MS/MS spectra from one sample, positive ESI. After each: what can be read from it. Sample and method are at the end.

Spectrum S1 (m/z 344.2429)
88.1121: 100 [C5H14N+]
113.0963: 48 [C7H13O+]
133.1149: 50
153.1275: 48 [C10H17O+]
Result: Ion formula C18H34NO5+; adduct and structure open. Estimated probability 0.91. Elutes at 92 s. Energy setting: 30.

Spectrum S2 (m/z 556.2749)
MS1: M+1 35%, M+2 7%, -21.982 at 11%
79.0539: 1
81.0697: 14 [C6H9+]
83.0854: 3
88.1120: 2
99.0801: 4
127.0389: 2
153.0909: 6 [C9H13O2+]
155.1065: 4
171.1013: 1
225.1119: 100 [C12H17O4+]
226.1156: 3
395.2062: 11 [C21H31O7+]
467.2273: 12 [C24H35O9+]
Result: Ion C27H42NO11+, likely [M+NH4]+ of C27H38O11; structure open. Class: Carboxylic acids and derivatives. Estimated probability 0.86. Elutes at 92 s. Energy setting: 30.
Ranked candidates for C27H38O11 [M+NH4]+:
- 0.46 C=CC(=O)OCC(CC)(COCCC(=O)OCC(CC)(COC(=O)C=C)COC(=O)C=C)COC(=O)C=C
- 0.04 C=CC(=O)OCCC(=O)OCC(CC)(COCC(CC)(COC(=O)C=C)COC(=O)C=C)COC(=O)C=C (in silico)
- 0.50 none of these

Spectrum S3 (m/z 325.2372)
97.1011: 78 [C7H13+]
109.1007: 91 [C8H13+]
111.0807: 79 [C7H11O+]
121.1003: 100 [C9H13+]
180.8942: 81
Result: Ion formula C19H33O4+; adduct and structure open. Estimated probability 0.93. Elutes at 99 s. Energy setting: 30.
Ranked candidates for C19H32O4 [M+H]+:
- 0.08 Cyclonerodiol A, CC(=O)OC1(C)CCC(C(C)(CCC=C(C)C)OC(C)=O)C1C
- 0.05 Lichesterinic acid, CCCCCCCCCCCCCC1OC(=O)C(C)=C1C(=O)O
- 0.05 CC1=C(CCC2(C)CCC(C(C)C(=O)O)OO2)C(C)(C)CCC1
- 0.82 none of these

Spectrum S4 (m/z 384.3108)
85.0283: 65 [C4H5O2+]
88.1121: 34 [C5H14N+]
113.0959: 14 [C7H13O+]
136.9397: 12
384.3098: 100 [C22H42NO4+ (precursor)]
Result: Ion formula C22H42NO4+; adduct and structure open. Class: Fatty Acyls. Estimated probability 0.91. Elutes at 104 s. Energy setting: 30.

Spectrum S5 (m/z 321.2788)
109.1008: 96 [C8H13+]
121.1010: 93 [C9H13+]
135.1167: 100 [C10H15+]
Result: Ion formula C21H37O2+; adduct and structure open. Estimated probability 0.95. Elutes at 106 s. Energy setting: 30.

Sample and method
Organism: Caenorhabditis elegans
Acquired on: Thermo Orbitrap ID-X Tribrid
Method: positive mode lipidomics, C18
Medium: NGM plates with OP50, 51 mM NaCl
Genotype: osm-8(dr170) mutant
Time: day 1 adult
Material: whole worms (day 1 adults)
Run details: sample source: C.Elegans tissue
Project: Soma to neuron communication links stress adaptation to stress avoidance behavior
